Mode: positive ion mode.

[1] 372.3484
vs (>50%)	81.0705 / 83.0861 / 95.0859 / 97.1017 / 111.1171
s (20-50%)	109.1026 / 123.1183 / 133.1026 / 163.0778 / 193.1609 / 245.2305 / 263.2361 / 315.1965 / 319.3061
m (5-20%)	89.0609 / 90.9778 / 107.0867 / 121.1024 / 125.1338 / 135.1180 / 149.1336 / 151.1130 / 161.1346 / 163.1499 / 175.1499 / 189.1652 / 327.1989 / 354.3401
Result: Composition C22H46NO3+; not identified further. (p = 1.00). Retention time: 5.4 min.
Assigned peaks: m/z 189.1652 C14H21+ (loss of C8H25NO3); m/z 151.1130 C10H15O+; m/z 149.1336 C11H17+; m/z 135.1180 C10H15+; m/z 133.1026 C10H13+; m/z 125.1338 C9H17+; m/z 121.1024 C9H13+; m/z 111.1171 C8H15+; m/z 107.0867 C8H11+; m/z 97.1017 C7H13+; m/z 95.0859 C7H11+; m/z 83.0861 C6H11+; m/z 81.0705 C6H9+

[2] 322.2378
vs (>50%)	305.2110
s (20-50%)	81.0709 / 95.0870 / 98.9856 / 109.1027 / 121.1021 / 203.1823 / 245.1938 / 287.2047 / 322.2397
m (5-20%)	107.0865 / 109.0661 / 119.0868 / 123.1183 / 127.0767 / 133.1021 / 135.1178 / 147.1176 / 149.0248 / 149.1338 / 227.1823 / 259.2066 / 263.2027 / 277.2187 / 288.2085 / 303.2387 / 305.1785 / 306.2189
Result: Composition C19H32NO3+; not identified further. Another ion of the same compound would help confirm this. (p = 0.95). Retention time: 5.3 min.
Assigned peaks: m/z 322.2397 C19H32NO3+ (precursor); m/z 306.2189 C19H30O3+•; m/z 305.2110 C19H29O3+ (loss of NH3); m/z 277.2187 C18H29O2+ (loss of CH3NO); m/z 263.2027 C17H27O2+ (loss of C2H5NO); m/z 259.2066 C18H27O+ (loss of CH5NO2); m/z 149.1338 C11H17+ (loss of C8H15NO3); m/z 149.0248 C8H5O3+ (loss of C11H27N); m/z 147.1176 C11H15+ (loss of C8H17NO3); m/z 135.1178 C10H15+ (loss of C9H17NO3); m/z 133.1021 C10H13+ (loss of C9H19NO3); m/z 127.0767 C7H11O2+ (loss of C12H21NO); m/z 121.1021 C9H13+; m/z 119.0868 C9H11+; m/z 109.0661 C7H9O+; m/z 107.0865 C8H11+; m/z 81.0709 C6H9+

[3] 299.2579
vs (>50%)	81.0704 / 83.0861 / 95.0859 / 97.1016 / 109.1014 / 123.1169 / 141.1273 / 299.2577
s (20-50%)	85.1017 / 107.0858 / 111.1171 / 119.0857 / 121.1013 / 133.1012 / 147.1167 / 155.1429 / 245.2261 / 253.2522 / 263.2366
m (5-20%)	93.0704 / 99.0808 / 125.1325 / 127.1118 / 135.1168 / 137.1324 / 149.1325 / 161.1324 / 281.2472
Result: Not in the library, but it fragments like FA 18:2 offset by +18.0106 = +H2O. That gives C18H35O3+. Most simply water added: a hydrated form, or a less dehydrated ion of the same compound, position undetermined. The formula is firmer than the structure. Retention time: 5.5 min.
Assigned peaks: m/z 299.2577 C18H35O3+ (precursor); m/z 281.2472 C18H33O2+ (loss of H2O); m/z 245.2261 C18H29+ (loss of 3 H2O); m/z 161.1324 C12H17+ (loss of C6H18O3); m/z 155.1429 C10H19O+ (loss of C8H16O2); m/z 149.1325 C11H17+ (loss of C7H18O3); m/z 147.1167 C11H15+ (loss of C7H20O3); m/z 141.1273 C9H17O+ (loss of C9H18O2); m/z 137.1324 C10H17+ (loss of C8H18O3); m/z 135.1168 C10H15+ (loss of C8H20O3); m/z 133.1012 C10H13+ (loss of C8H22O3); m/z 127.1118 C8H15O+ (loss of C10H20O2); m/z 125.1325 C9H17+ (loss of C9H18O3); m/z 123.1169 C9H15+ (loss of C9H20O3); m/z 121.1013 C9H13+ (loss of C9H22O3); m/z 119.0857 C9H11+ (loss of C9H24O3); m/z 111.1171 C8H15+ (loss of C10H20O3); m/z 109.1014 C8H13+ (loss of C10H22O3); m/z 107.0858 C8H11+ (loss of C10H24O3); m/z 99.0808 C6H11O+; m/z 97.1016 C7H13+; m/z 95.0859 C7H11+; m/z 93.0704 C7H9+; m/z 85.1017 C6H13+; m/z 83.0861 C6H11+; m/z 81.0704 C6H9+

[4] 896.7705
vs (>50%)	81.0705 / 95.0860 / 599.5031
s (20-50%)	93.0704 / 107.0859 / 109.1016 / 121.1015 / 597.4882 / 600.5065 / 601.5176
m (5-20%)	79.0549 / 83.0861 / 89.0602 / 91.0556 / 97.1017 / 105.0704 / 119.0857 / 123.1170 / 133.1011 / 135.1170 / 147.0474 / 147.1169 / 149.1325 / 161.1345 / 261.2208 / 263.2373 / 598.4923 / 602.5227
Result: [M+NH4]+ of TG 54:6, C57H98O6 (rule-based lipid annotation). Retention time: 7.7 min.
Assigned peaks: m/z 599.5031 C39H67O4+; m/z 597.4882 C39H65O4+; m/z 263.2373 C18H31O+; m/z 149.1325 C11H17+; m/z 147.1169 C11H15+; m/z 135.1170 C10H15+; m/z 133.1011 C10H13+; m/z 123.1170 C9H15+; m/z 121.1015 C9H13+; m/z 119.0857 C9H11+; m/z 109.1016 C8H13+; m/z 107.0859 C8H11+; m/z 105.0704 C8H9+; m/z 97.1017 C7H13+; m/z 95.0860 C7H11+; m/z 93.0704 C7H9+; m/z 91.0556 C7H7+; m/z 83.0861 C6H11+; m/z 81.0705 C6H9+; m/z 79.0549 C6H7+

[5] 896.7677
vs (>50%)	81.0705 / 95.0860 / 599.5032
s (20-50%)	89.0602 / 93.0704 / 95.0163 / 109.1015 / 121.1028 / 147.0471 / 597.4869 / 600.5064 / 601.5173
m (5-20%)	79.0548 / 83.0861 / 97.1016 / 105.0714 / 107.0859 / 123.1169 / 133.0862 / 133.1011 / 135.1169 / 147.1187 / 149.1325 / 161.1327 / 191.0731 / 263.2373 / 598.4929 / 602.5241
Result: Lipid: TG 54:6 (C57H98O6, [M+NH4]+). Retention time: 6.2 min.
Assigned peaks: m/z 599.5032 C39H67O4+; m/z 263.2373 C18H31O+; m/z 161.1327 C12H17+; m/z 149.1325 C11H17+; m/z 135.1169 C10H15+; m/z 133.1011 C10H13+; m/z 123.1169 C9H15+; m/z 109.1015 C8H13+; m/z 107.0859 C8H11+; m/z 97.1016 C7H13+; m/z 95.0860 C7H11+; m/z 93.0704 C7H9+; m/z 83.0861 C6H11+; m/z 81.0705 C6H9+; m/z 79.0548 C6H7+

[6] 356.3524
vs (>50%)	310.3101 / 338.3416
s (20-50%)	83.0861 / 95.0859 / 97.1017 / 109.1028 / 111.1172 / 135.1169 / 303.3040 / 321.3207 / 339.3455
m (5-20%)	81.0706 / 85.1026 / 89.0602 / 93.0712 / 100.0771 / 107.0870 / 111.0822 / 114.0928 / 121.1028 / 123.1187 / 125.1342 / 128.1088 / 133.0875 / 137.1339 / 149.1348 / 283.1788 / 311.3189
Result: Composition C22H46NO2+; not identified further. (p = 0.99). Retention time: 5.7 min.
Assigned peaks: m/z 338.3416 C22H44NO+ (loss of H2O); m/z 310.3101 C20H40NO+ (loss of C2H6O); m/z 137.1339 C10H17+; m/z 135.1169 C10H15+; m/z 111.1172 C8H15+; m/z 97.1017 C7H13+; m/z 95.0859 C7H11+; m/z 93.0712 C7H9+; m/z 83.0861 C6H11+; m/z 81.0706 C6H9+

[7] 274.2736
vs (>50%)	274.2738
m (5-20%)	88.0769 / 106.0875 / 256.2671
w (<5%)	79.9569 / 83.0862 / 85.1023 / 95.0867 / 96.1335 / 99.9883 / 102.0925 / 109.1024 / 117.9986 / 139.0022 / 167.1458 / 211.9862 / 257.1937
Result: Composition C16H36NO2+; not identified further. (p = 1.00). Retention time: 5.2 min.
Assigned peaks: m/z 274.2738 C16H36NO2+ (precursor); m/z 109.1024 C8H13+ (loss of C8H23NO2); m/z 95.0867 C7H11+ (loss of C9H25NO2); m/z 85.1023 C6H13+ (loss of C10H23NO2); m/z 83.0862 C6H11+ (loss of C10H25NO2)

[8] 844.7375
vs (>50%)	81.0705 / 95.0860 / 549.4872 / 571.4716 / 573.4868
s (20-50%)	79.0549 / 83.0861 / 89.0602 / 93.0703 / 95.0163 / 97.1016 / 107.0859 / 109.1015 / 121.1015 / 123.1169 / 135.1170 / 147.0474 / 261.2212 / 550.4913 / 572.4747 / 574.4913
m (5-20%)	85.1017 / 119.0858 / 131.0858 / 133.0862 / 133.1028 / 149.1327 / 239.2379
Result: triacylglycerol; TG 50:4; C53H94O6; [M+NH4]+. Only the total of carbons and double bonds is known. Retention time: 6.9 min.
Assigned peaks: m/z 571.4716 C37H63O4+; m/z 549.4872 C35H65O4+; m/z 261.2212 C18H29O+; m/z 239.2379 C16H31O+; m/z 149.1327 C11H17+; m/z 135.1170 C10H15+; m/z 131.0858 C10H11+; m/z 123.1169 C9H15+; m/z 121.1015 C9H13+; m/z 119.0858 C9H11+; m/z 109.1015 C8H13+; m/z 107.0859 C8H11+; m/z 97.1016 C7H13+; m/z 95.0860 C7H11+; m/z 93.0703 C7H9+; m/z 85.1017 C6H13+; m/z 83.0861 C6H11+; m/z 81.0705 C6H9+; m/z 79.0549 C6H7+

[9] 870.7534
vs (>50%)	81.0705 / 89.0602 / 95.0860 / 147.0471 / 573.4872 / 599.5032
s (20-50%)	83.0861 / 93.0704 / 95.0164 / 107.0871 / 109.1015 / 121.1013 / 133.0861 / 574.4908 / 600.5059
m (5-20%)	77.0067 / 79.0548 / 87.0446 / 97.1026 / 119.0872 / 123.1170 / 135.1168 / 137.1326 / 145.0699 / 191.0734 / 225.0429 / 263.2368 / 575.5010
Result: triacylglycerol; TG 52:5; C55H96O6; [M+NH4]+. Retention time: 6.0 min.
Assigned peaks: m/z 599.5032 C39H67O4+; m/z 573.4872 C37H65O4+; m/z 263.2368 C18H31O+; m/z 191.0734 C14H9N+•; m/z 137.1326 C10H17+; m/z 135.1168 C10H15+; m/z 123.1170 C9H15+; m/z 121.1013 C9H13+; m/z 109.1015 C8H13+; m/z 95.0860 C7H11+; m/z 93.0704 C7H9+; m/z 87.0446 C4H7O2+; m/z 83.0861 C6H11+; m/z 81.0705 C6H9+; m/z 79.0548 C6H7+

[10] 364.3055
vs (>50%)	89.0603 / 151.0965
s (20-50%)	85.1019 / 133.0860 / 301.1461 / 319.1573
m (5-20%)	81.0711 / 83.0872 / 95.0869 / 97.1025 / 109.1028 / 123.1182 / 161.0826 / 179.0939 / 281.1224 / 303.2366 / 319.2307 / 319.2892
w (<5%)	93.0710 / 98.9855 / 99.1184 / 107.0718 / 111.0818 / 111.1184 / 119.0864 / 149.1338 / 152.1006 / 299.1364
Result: Composition C19H42NO5+; not identified further. Another ion of the same compound would help confirm this. (p = 0.91). Retention time: 5.7 min.
Assigned peaks: m/z 151.0965 C6H15O4+; m/z 149.1338 C11H17+; m/z 123.1182 C9H15+; m/z 119.0864 C9H11+; m/z 97.1025 C7H13+; m/z 85.1019 C6H13+; m/z 81.0711 C6H9+

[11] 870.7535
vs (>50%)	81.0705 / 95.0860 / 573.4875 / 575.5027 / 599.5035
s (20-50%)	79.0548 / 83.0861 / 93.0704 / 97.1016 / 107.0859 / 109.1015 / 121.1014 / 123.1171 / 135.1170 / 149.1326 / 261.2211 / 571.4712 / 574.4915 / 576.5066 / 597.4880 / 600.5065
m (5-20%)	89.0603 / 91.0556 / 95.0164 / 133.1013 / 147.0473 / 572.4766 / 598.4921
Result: [M+NH4]+ of TG 52:5, C55H96O6 (rule-based lipid annotation). Retention time: 6.8 min.
Assigned peaks: m/z 599.5035 C39H67O4+; m/z 597.4880 C39H65O4+; m/z 575.5027 C37H67O4+; m/z 573.4875 C37H65O4+; m/z 261.2211 C18H29O+; m/z 149.1326 C11H17+; m/z 135.1170 C10H15+; m/z 133.1013 C10H13+; m/z 123.1171 C9H15+; m/z 121.1014 C9H13+; m/z 109.1015 C8H13+; m/z 107.0859 C8H11+; m/z 97.1016 C7H13+; m/z 95.0860 C7H11+; m/z 93.0704 C7H9+; m/z 83.0861 C6H11+; m/z 81.0705 C6H9+; m/z 79.0548 C6H7+

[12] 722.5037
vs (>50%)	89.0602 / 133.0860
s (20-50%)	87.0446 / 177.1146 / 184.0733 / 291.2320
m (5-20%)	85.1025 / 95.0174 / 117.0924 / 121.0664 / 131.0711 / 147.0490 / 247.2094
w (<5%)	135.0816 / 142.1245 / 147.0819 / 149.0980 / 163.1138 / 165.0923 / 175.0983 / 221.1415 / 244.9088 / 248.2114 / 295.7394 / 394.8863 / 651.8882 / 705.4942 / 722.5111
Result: Composition C37H72NO12+; not identified further. (p = 0.98). Retention time: 5.4 min.
Assigned peaks: m/z 722.5111 C37H72NO12+ (precursor); m/z 291.2320 C19H31O2+; m/z 184.0733 C9H12O4+•; m/z 177.1146 C11H15NO+•; m/z 147.0819 C10H11O+; m/z 133.0860 C6H13O3+; m/z 131.0711 C6H11O3+; m/z 117.0924 C6H13O2+; m/z 89.0602 C4H9O2+; m/z 87.0446 C4H7O2+

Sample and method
Listed for the study as a whole: Homo sapiens, environmental samples
MS platform: Orbitrap (Q-Exactive)
Preparation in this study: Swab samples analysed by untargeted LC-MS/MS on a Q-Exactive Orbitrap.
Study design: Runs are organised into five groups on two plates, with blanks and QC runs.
Material: swab
